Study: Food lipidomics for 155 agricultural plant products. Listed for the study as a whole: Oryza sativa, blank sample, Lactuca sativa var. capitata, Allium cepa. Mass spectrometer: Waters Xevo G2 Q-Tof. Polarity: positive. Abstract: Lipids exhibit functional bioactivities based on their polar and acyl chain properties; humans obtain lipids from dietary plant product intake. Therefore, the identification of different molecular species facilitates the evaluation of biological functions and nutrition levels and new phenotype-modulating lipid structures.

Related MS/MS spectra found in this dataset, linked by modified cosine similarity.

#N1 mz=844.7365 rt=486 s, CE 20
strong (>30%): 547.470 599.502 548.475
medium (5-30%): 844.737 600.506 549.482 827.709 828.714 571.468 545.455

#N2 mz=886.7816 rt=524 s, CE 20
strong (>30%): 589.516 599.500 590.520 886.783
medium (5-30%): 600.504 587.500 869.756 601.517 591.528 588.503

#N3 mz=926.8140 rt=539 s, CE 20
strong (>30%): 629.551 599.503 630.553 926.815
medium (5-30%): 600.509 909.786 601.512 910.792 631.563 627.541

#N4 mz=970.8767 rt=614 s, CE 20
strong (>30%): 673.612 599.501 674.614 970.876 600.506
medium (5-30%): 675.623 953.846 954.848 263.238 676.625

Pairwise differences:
N1 to N2: +42.045, +C3H6
N2 to N3: +40.032, +C3H4
N2 to N4: +84.095, +C6H12

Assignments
N2: Assigned ions: 599.500 C39H67O4+, 589.516 C38H69O4+. Level 3: TG 53:4 | C56H100O6 | [M+NH4]+.
N1: Level 3: TG 50:4 | C53H94O6 | [M+NH4]+.
N3: Fragment formulas: 629.551 C41H73O4+, 599.503 C39H67O4+. Ion C59H108NO6+, likely [M+NH4]+ of C59H104O6; structure open. Class: Glycerolipids. Confidence 0.99.
N4: Lipid: TG 59:4 (C62H112O6, [M+NH4]+).
